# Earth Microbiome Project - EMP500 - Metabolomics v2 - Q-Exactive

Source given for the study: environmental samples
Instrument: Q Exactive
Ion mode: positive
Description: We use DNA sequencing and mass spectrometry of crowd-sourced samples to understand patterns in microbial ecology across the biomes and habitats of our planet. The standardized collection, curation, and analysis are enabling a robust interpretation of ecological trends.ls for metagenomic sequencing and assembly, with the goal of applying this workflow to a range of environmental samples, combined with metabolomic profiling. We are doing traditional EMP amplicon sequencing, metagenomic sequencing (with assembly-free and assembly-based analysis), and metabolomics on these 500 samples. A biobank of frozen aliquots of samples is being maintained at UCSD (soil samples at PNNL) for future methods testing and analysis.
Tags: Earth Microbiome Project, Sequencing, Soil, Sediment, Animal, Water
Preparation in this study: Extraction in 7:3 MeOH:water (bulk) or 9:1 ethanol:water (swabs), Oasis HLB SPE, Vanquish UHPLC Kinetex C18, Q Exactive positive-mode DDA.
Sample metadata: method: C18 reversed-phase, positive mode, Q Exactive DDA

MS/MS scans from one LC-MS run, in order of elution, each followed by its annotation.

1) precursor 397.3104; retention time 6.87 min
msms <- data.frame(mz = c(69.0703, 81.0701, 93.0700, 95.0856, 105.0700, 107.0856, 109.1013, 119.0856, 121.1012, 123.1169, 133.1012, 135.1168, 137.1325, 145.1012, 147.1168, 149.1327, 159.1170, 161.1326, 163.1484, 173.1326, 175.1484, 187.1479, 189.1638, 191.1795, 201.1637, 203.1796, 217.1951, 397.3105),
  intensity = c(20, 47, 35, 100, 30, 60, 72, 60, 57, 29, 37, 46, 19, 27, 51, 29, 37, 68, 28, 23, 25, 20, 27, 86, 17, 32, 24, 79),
  label = c("C5H9+", "C6H9+", "C7H9+", "C7H11+", "C8H9+", "C8H11+", "C8H13+", "C9H11+", NA, NA, NA, NA, "C10H17+", NA, NA, NA, NA, NA, NA, NA, "C13H19+", "C14H19+", "C14H21+", "C14H23+", "C15H21+ (loss of C12H20O2)", "C15H23+ (loss of C12H18O2)", NA, "C27H41O2+ (precursor)"))
Best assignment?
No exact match. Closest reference: Trametenolic acid, CC(C)=CCCC(C(=O)O)C1CCC2(C)C3=C(CCC12C)C1(C)CCC(O)C(C)(C)C1CC3 ([M+H-H2O]+ 439.3571), shifted by -42.0470 (-C3H6). Ion formula C27H41O2+.

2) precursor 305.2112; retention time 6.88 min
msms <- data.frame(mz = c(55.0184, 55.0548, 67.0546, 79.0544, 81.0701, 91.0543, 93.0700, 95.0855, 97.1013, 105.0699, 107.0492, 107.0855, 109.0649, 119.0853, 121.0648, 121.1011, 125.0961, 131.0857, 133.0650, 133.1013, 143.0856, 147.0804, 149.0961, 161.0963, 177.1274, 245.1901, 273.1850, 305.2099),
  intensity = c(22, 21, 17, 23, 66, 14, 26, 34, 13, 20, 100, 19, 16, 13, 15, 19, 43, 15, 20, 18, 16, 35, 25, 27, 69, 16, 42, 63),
  label = c("C3H3O+", "C4H7+", "C5H7+", "C6H7+", "C6H9+", "C7H7+", "C7H9+", "C7H11+", "C7H13+", "C8H9+", "C7H7O+ (loss of C12H22O2)", "C8H11+ (loss of C11H18O3)", "C7H9O+ (loss of C12H20O2)", "C9H11+ (loss of C10H18O3)", "C8H9O+ (loss of C11H20O2)", NA, "C8H13O+ (loss of C11H16O2)", NA, "C9H9O+ (loss of C10H20O2)", NA, "C11H11+ (loss of C8H18O3)", "C10H11O+ (loss of C9H18O2)", "C10H13O+ (loss of C9H16O2)", "C11H13O+ (loss of C8H16O2)", "C12H17O+ (loss of C7H12O2)", NA, NA, "C19H29O3+ (precursor)"))
Annotation?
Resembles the [M+H-H2O]+ spectrum of FA 18:3;O2 (m/z 293.2111); the precursor differs by +C. Ion formula C19H29O3+. Treat the relationship as a lead only.

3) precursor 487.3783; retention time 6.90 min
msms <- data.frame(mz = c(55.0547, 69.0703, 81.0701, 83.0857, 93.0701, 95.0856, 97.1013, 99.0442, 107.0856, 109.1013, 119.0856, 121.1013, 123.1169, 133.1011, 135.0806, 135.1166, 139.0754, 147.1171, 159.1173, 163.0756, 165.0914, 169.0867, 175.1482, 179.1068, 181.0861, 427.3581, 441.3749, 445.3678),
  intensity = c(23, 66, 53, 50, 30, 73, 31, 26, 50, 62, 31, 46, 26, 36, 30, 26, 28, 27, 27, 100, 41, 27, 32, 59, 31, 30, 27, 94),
  label = c("C4H7+", "C5H9+", "C6H9+", "C6H11+", "C7H9+", "C7H11+", "C7H13+", "C5H7O2+", "C8H11+", "C8H13+", "C9H11+", NA, NA, NA, "C9H11O+", NA, "C8H11O2+", NA, NA, "C10H11O2+", "C10H13O2+", "C9H13O3+", "C13H19+", "C11H15O2+", "C10H13O3+", "C29H47O2+ (loss of C2H4O2)", NA, "C29H49O3+ (loss of C2H2O)"))
What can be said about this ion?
Composition C31H51O4+; not identified further.

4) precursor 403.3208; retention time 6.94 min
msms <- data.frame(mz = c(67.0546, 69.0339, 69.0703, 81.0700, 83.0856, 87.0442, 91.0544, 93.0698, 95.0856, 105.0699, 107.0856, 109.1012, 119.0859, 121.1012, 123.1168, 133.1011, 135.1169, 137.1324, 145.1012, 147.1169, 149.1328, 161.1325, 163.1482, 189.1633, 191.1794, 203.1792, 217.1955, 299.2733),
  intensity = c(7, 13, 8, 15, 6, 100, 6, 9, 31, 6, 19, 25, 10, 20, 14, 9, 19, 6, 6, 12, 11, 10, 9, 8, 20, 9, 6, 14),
  label = c("C5H7+", "C4H5O+", "C5H9+", "C6H9+", "C6H11+", "C4H7O2+", "C7H7+", "C7H9+", "C7H11+", "C8H9+", "C8H11+", "C8H13+", "C9H11+", NA, NA, NA, NA, "C10H17+", NA, NA, NA, NA, "C12H19+", "C14H21+", "C14H23+", "C15H23+", "C16H25+ (loss of C10H18O3)", "C22H35+ (loss of C4H8O3)"))
What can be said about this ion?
Composition C26H43O3+; not identified further.

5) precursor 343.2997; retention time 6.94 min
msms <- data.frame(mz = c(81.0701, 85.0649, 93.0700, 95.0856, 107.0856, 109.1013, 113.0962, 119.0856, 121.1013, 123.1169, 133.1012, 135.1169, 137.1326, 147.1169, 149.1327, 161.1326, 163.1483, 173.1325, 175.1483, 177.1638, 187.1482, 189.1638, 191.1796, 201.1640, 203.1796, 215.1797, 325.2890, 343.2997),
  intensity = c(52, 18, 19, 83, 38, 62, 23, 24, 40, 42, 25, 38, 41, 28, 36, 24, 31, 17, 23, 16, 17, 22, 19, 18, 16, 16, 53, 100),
  label = c("C6H9+", "C5H9O+", "C7H9+", "C7H11+", "C8H11+", "C8H13+", NA, "C9H11+", NA, NA, NA, NA, "C10H17+", NA, NA, NA, "C12H19+ (loss of C12H20O)", NA, "C13H19+ (loss of C11H20O)", "C13H21+ (loss of C11H18O)", "C14H19+ (loss of C10H20O)", "C14H21+ (loss of C10H18O)", "C14H23+ (loss of C10H16O)", "C15H21+ (loss of C9H18O)", "C15H23+ (loss of C9H16O)", "C16H23+ (loss of C8H16O)", "C24H37+ (loss of H2O)", "C24H39O+ (precursor)"))
What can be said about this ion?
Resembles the [M+H-H2O]+ spectrum of 24(S)-hydroxycholesterol (CC(C)C(O)CCC(C)C1CCC2C3CC=C4CC(O)CCC4(C)C3CCC12C, m/z 385.3465); the precursor differs by -C3H6. That gives C24H39O+. Treat the relationship as a lead only.

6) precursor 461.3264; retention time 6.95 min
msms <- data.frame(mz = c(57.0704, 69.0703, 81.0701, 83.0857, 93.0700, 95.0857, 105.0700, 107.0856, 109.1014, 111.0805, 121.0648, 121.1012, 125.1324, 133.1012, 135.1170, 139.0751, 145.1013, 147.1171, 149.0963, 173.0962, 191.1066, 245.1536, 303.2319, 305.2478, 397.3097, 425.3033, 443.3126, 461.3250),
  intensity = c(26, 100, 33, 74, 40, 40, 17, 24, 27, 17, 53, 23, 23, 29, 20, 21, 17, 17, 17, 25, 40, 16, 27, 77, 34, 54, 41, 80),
  label = c("C4H9+", "C5H9+", "C6H9+", "C6H11+", "C7H9+", "C7H11+", "C8H9+", "C8H11+", "C8H13+", NA, "C8H9O+", NA, NA, NA, NA, "C8H11O2+", NA, NA, "C10H13O+", "C12H13O+", "C12H15O2+", NA, NA, NA, NA, NA, NA, "C28H45O5+ (precursor)"))
What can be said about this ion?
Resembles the [M+H]+ spectrum of Ergosterol peroxide (CC(C)C(C)C=CC(C)C1CCC2C1(C)CCC1C23C=CC2(CC(O)CCC12C)OO3, m/z 429.3363); the precursor differs by +O2. Likely C28H44O5, observed as [M+H]+. The link is tentative.

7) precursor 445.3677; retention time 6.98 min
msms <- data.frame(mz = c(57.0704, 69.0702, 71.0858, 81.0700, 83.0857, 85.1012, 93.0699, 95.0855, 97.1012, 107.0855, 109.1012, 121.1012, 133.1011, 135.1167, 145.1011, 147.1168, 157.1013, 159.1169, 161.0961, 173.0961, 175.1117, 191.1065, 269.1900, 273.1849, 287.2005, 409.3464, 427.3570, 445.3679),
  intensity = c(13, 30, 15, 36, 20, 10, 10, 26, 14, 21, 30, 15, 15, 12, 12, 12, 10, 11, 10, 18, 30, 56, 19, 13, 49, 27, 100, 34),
  label = c("C4H9+", "C5H9+", "C5H11+", "C6H9+", "C6H11+", "C6H13+", "C7H9+", "C7H11+", "C7H13+", "C8H11+", "C8H13+", NA, NA, NA, NA, NA, "C12H13+", NA, "C11H13O+", "C12H13O+", "C12H15O+", "C12H15O2+", NA, "C18H25O2+ (loss of C11H24O)", "C19H27O2+ (loss of C10H22O)", "C29H45O+ (loss of 2 H2O)", "C29H47O2+ (loss of H2O)", "C29H49O3+ (precursor)"))
What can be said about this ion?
Likely formula C29H48O3 ([M+H]+, ion C29H49O3+).

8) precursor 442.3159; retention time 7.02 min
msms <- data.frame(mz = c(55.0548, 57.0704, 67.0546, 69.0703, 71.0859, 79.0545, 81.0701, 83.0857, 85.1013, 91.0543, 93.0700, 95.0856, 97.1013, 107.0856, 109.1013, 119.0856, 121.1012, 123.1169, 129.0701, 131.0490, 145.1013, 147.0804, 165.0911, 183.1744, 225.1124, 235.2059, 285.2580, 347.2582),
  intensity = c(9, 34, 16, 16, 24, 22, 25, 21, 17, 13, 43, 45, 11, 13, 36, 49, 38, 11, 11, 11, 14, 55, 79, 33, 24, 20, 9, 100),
  label = c("C4H7+", "C4H9+", "C5H7+", "C5H9+", "C5H11+", "C6H7+", "C6H9+", "C6H11+", "C6H13+", "C7H7+", "C7H9+", "C7H11+", "C7H13+", "C8H11+", "C8H13+", "C9H11+", NA, NA, "C10H9+", "C9H7O+", NA, "C10H11O+", "C10H13O2+", "C12H23O+", "C12H17O4+", "C16H27O+", "C21H33+ (loss of C3H11NO6)", "C22H35O3+ (loss of C2H9NO3)"))
Annotation?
Likely formula C24H40O6 ([M+NH4]+, ion C24H44NO6+).

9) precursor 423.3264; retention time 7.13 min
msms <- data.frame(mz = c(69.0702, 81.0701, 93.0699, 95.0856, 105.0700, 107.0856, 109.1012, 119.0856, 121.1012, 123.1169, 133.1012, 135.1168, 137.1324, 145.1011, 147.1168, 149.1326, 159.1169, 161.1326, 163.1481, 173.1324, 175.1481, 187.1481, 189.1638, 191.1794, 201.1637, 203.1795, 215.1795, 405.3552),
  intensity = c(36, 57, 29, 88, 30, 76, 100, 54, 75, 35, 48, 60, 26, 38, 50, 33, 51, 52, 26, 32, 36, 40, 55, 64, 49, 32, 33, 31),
  label = c("C5H9+", "C6H9+", "C7H9+", "C7H11+", "C8H9+", "C8H11+", "C8H13+", "C9H11+", NA, NA, NA, NA, "C10H17+", NA, NA, NA, NA, NA, NA, NA, "C13H19+", "C14H19+", "C14H21+", "C14H23+", "C15H21+", "C15H23+", NA, NA))
What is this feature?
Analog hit: Trametenolic acid | CC(C)=CCCC(C(=O)O)C1CCC2(C)C3=C(CCC12C)C1(C)CCC(O)C(C)(C)C1CC3 | [M+H-H2O]+ | delta -16.0313 | -CH4. Ion formula C29H43O2+. Treat the relationship as a lead only.

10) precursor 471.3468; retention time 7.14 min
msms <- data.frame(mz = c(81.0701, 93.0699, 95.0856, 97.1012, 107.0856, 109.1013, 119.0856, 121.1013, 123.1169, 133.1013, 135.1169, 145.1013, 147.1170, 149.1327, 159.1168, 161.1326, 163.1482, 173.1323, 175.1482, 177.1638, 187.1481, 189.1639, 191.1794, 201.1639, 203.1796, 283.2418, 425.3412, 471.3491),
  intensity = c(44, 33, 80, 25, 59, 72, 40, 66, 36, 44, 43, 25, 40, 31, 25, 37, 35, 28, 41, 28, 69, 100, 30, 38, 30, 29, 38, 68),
  label = c("C6H9+", "C7H9+", "C7H11+", "C7H13+", "C8H11+", "C8H13+", "C9H11+", NA, NA, NA, NA, NA, NA, NA, NA, NA, "C12H19+", NA, "C13H19+", "C13H21+", "C14H19+", "C14H21+", "C14H23+", "C15H21+", "C15H23+", "C21H31+ (loss of C9H16O4)", "C29H45O2+ (loss of CH2O2)", "C30H47O4+ (precursor)"))
Which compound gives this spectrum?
Composition C30H47O4+; not identified further.

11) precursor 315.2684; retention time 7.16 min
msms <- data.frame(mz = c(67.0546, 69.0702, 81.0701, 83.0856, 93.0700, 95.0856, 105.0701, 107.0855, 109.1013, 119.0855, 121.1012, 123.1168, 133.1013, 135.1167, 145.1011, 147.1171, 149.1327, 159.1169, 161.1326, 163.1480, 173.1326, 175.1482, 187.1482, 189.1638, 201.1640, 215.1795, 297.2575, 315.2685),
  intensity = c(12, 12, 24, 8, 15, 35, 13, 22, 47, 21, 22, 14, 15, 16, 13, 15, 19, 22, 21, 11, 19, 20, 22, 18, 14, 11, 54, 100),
  label = c("C5H7+", "C5H9+", "C6H9+", "C6H11+", "C7H9+", "C7H11+", "C8H9+", "C8H11+", "C8H13+", "C9H11+ (loss of C13H24O)", NA, NA, NA, NA, NA, NA, NA, NA, NA, "C12H19+ (loss of C10H16O)", NA, "C13H19+ (loss of C9H16O)", "C14H19+ (loss of C8H16O)", "C14H21+ (loss of C8H14O)", "C15H21+ (loss of C7H14O)", "C16H23+ (loss of C6H12O)", "C22H33+ (loss of H2O)", "C22H35O+ (precursor)"))
Best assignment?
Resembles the [M+H-H2O]+ spectrum of 24-oxocholesterol (LMST01010133) (CC(C)C(=O)CCC(C)C1CCC2C3CC=C4CC(O)CCC4(C)C3CCC12C, m/z 383.3308); the precursor differs by -C5H8. That gives C22H35O+. The link is tentative.

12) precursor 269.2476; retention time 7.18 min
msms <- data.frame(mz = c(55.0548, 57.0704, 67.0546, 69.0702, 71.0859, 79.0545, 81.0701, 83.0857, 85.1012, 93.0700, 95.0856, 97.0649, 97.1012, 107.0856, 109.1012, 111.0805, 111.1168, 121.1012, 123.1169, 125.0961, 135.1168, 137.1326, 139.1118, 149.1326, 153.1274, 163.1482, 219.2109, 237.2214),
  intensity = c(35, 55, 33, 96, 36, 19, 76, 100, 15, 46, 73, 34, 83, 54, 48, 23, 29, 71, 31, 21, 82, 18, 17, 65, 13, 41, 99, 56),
  label = c("C4H7+", "C4H9+", "C5H7+", "C5H9+", "C5H11+ (loss of C12H22O2)", "C6H7+ (loss of C11H26O2)", "C6H9+ (loss of C11H24O2)", "C6H11+ (loss of C11H22O2)", "C6H13+ (loss of C11H20O2)", "C7H9+ (loss of C10H24O2)", "C7H11+ (loss of C10H22O2)", "C6H9O+ (loss of C11H24O)", "C7H13+ (loss of C10H20O2)", "C8H11+ (loss of C9H22O2)", "C8H13+ (loss of C9H20O2)", "C7H11O+ (loss of C10H22O)", "C8H15+ (loss of C9H18O2)", NA, NA, "C8H13O+ (loss of C9H20O)", NA, "C10H17+ (loss of C7H16O2)", "C9H15O+ (loss of C8H18O)", NA, "C10H17O+ (loss of C7H16O)", NA, "C16H27+ (loss of CH6O2)", "C16H29O+ (loss of CH4O)"))
Which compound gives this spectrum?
Composition C17H33O2+; not identified further.
Structure candidates for C17H34O3 [M+H-H2O]+, most likely first: methyl 7-hydroxyhexadecanoate, CCCCCCCCCC(O)CCCCCC(=O)OC, p=0.07 | methyl 10-hydroxyhexadecanoate, CCCCCCC(O)CCCCCCCCC(=O)OC, p=0.07 | methyl 8-hydroxyhexadecanoate, CCCCCCCCC(O)CCCCCCC(=O)OC, p=0.06 | methyl 6-hydroxyhexadecanoate, CCCCCCCCCCC(O)CCCCC(=O)OC, p=0.05 | methyl 9-hydroxyhexadecanoate, CCCCCCCC(O)CCCCCCCC(=O)OC, p=0.03 | none of these, p=0.72

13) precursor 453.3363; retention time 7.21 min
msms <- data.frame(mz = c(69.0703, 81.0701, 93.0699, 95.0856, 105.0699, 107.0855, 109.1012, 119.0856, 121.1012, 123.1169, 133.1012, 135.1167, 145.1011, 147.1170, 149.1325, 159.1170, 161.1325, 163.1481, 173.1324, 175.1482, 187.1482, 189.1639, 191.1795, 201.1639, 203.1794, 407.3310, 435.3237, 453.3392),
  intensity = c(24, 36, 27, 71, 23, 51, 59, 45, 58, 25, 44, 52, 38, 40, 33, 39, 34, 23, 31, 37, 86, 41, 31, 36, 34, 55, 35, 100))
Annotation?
Unknown.

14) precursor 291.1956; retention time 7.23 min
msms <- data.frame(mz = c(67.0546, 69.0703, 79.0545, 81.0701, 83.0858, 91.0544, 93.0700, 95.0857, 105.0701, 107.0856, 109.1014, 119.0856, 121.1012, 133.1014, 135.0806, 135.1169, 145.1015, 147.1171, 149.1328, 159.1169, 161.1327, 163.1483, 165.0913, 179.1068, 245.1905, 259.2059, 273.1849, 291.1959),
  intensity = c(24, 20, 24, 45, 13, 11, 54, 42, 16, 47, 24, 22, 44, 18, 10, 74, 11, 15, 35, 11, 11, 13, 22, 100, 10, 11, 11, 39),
  label = c("C5H7+", "C5H9+", "C6H7+", "C6H9+", "C6H11+", "C7H7+", "C7H9+ (loss of C11H18O3)", "C7H11+ (loss of C11H16O3)", "C8H9+ (loss of C10H18O3)", "C8H11+ (loss of C10H16O3)", "C8H13+ (loss of C10H14O3)", "C9H11+ (loss of C9H16O3)", NA, NA, "C9H11O+ (loss of C9H16O2)", NA, NA, NA, NA, NA, NA, "C12H19+ (loss of C6H8O3)", "C10H13O2+ (loss of C8H14O)", "C11H15O2+ (loss of C7H12O)", NA, NA, "C18H25O2+ (loss of H2O)", "C18H27O3+ (precursor)"))
What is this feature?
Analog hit: FA 18:4 | [M+H]+ | delta +13.9793 | +O -H2. That gives C18H26O3 ([M+H]+). Suggests CH2 oxidized to a carbonyl. The scaffold is a hypothesis.

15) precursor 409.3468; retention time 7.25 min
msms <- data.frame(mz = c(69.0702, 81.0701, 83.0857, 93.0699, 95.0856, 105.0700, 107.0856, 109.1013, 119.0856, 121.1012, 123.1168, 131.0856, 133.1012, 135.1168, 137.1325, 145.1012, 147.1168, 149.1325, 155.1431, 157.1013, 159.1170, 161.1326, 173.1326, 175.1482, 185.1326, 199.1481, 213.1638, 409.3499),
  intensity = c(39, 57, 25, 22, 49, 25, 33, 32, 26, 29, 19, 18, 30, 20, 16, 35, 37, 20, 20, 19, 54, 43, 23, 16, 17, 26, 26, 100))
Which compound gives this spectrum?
No annotation.

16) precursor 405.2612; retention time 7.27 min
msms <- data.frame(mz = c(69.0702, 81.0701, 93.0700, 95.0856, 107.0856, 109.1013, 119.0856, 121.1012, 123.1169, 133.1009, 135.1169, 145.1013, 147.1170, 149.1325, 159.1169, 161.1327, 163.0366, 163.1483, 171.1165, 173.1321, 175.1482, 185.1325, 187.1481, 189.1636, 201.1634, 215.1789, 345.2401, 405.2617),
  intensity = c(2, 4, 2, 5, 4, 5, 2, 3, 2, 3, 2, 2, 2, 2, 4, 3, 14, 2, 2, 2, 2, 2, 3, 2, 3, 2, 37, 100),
  label = c("C5H9+", "C6H9+", "C7H9+", "C7H11+", "C8H11+", "C8H13+", "C9H11+", NA, NA, NA, NA, NA, NA, NA, NA, NA, "C7H8NaO3+", "C12H19+", "C13H15+", NA, "C13H19+", "C14H17+", "C14H19+", "C14H21+", "C15H21+", "C16H23+ (loss of C6H15NaO5)", "C20H34NaO3+ (loss of C2H4O2)", "C22H38NaO5+ (precursor)"))
What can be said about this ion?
Likely formula C22H38O5 ([M+Na]+, ion C22H38NaO5+).

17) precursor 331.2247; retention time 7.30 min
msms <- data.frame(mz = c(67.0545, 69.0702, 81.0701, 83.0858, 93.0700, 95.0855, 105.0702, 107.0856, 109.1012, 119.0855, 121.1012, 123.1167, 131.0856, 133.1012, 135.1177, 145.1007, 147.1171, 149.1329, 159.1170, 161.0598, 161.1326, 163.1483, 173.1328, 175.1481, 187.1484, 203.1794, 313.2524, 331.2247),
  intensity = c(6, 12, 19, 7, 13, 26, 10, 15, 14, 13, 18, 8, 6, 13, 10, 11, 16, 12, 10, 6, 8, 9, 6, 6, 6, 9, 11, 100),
  label = c("C5H7+", "C5H9+", "C6H9+", "C6H11+", "C7H9+", "C7H11+", "C8H9+", "C8H11+", "C8H13+", "C9H11+", NA, NA, NA, NA, NA, NA, NA, NA, NA, NA, NA, "C12H19+ (loss of C7H13NaO3)", NA, "C13H19+ (loss of C6H13NaO3)", "C14H19+ (loss of C5H13NaO3)", "C15H23+ (loss of C4H9NaO3)", NA, "C19H32NaO3+ (precursor)"))
Best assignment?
Composition C19H32NaO3+; not identified further. This ion alone may not settle the call.

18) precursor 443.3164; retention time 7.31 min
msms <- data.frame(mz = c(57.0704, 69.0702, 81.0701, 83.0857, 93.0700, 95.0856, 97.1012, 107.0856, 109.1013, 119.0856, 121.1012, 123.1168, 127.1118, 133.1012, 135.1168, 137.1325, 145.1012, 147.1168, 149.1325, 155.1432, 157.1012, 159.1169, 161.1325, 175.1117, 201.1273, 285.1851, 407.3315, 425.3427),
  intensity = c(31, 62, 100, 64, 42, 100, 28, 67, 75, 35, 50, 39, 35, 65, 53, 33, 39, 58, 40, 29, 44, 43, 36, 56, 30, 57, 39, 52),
  label = c("C4H9+", "C5H9+", "C6H9+", "C6H11+", "C7H9+", "C7H11+", "C7H13+", "C8H11+", "C8H13+", "C9H11+", NA, NA, NA, NA, NA, "C10H17+", NA, NA, NA, NA, "C12H13+", NA, NA, "C12H15O+", "C14H17O+", NA, NA, NA))
Annotation?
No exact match. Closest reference: Ergosterol peroxide, CC(C)C(C)C=CC(C)C1CCC2C1(C)CCC1C23C=CC2(CC(O)CCC12C)OO3 ([M+H]+ 429.3363), shifted by +13.9793 (+O -H2). Likely C28H42O4, observed as [M+H]+. The formula is firmer than the structure.

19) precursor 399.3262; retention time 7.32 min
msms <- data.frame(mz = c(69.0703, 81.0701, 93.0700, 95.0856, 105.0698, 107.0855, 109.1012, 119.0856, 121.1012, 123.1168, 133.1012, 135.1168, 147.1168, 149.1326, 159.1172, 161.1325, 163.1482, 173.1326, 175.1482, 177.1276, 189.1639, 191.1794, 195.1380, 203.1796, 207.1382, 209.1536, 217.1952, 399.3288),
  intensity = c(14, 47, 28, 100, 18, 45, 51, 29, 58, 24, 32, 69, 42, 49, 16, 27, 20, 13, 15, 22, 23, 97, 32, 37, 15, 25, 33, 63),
  label = c("C5H9+", "C6H9+", "C7H9+", "C7H11+", "C8H9+", "C8H11+", "C8H13+", "C9H11+", NA, NA, NA, NA, NA, NA, NA, NA, "C12H19+", NA, "C13H19+", "C12H17O+", "C14H21+", "C14H23+", "C12H19O2+", "C15H23+ (loss of C12H20O2)", "C13H19O2+ (loss of C14H24)", "C13H21O2+ (loss of C14H22)", "C16H25+ (loss of C11H18O2)", "C27H43O2+ (precursor)"))
What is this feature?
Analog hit: Obeticholic acid | CCC1C(O)C2C3CCC(C(C)CCC(=O)O)C3(C)CCC2C2(C)CCC(O)CC12 | [M+H-2H2O]+ | delta +14.0157 | +CH2. Ion formula C27H43O2+. Most simply one more CH2 (methylated form or homolog), position undetermined.

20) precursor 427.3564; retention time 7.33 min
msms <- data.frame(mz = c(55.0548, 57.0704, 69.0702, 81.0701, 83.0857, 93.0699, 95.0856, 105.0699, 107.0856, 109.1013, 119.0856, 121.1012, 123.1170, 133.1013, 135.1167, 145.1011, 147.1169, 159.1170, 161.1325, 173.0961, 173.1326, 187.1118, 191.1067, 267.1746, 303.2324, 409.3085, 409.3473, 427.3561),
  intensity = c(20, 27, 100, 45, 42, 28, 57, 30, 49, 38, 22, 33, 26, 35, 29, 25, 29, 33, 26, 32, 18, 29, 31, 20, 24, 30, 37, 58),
  label = c("C4H7+", "C4H9+", "C5H9+", "C6H9+", "C6H11+", "C7H9+", "C7H11+", "C8H9+", "C8H11+", "C8H13+", "C9H11+", NA, NA, NA, NA, NA, NA, NA, NA, "C12H13O+", NA, "C13H15O+", "C12H15O2+", NA, NA, NA, "C29H45O+ (loss of H2O)", "C29H47O2+ (precursor)"))
What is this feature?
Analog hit: Ergosterol peroxide | CC(C)C(C)C=CC(C)C1CCC2C1(C)CCC1C23C=CC2(CC(O)CCC12C)OO3 | [M+H]+ | delta -1.9793 | +CH2 -O. So [M+H]+ of C29H46O2. The link is tentative.

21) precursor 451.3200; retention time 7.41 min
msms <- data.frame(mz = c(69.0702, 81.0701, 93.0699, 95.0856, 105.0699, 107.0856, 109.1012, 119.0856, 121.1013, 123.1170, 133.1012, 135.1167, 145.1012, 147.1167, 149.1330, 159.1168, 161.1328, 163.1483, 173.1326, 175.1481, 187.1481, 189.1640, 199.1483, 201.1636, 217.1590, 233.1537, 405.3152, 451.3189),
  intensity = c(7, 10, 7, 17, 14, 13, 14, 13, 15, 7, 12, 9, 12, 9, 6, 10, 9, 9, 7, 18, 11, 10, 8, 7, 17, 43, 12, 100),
  label = c(NA, "C6H9+", "C7H9+", "C7H11+", "C8H9+", "C8H11+", "C8H13+", "C9H11+", NA, NA, NA, NA, NA, NA, NA, NA, NA, "C12H19+", NA, "C13H19+", "C14H19+", "C14H21+", "C15H19+", "C15H21+", NA, "C15H21O2+", "C29H41O+ (loss of CH2O2)", "C30H43O3+ (precursor)"))
Identity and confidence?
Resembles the [M+H]+ spectrum of Betulonic acid (C=C(C)C1CCC2(C(=O)O)CCC3(C)C(CCC4C5(C)CCC(=O)C(C)(C)C5CCC43C)C12, m/z 455.3520); the precursor differs by -H4. That gives C30H42O3 ([M+H]+). Treat the relationship as a lead only.

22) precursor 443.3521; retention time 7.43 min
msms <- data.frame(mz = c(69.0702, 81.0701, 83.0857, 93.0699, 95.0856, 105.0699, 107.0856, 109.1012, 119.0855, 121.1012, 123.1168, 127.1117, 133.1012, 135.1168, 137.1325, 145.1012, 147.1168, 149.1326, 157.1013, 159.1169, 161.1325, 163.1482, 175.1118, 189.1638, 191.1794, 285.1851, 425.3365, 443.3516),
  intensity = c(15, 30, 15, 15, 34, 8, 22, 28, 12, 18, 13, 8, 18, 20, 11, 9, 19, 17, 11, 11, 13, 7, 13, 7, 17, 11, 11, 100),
  label = c("C5H9+", "C6H9+", "C6H11+", "C7H9+", "C7H11+", "C8H9+", "C8H11+", "C8H13+", "C9H11+", NA, NA, "C8H15O+", NA, NA, "C10H17+", NA, NA, NA, NA, NA, NA, "C12H19+", NA, "C14H21+", "C14H23+", NA, NA, "C29H47O3+ (precursor)"))
What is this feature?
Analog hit: 24(S)-hydroxycholesterol | CC(C)C(O)CCC(C)C1CCC2C3CC=C4CC(O)CCC4(C)C3CCC12C | [M+H-H2O]+ | delta +58.0055 | +C2H2O2. That gives C29H47O3+. The formula is firmer than the structure.
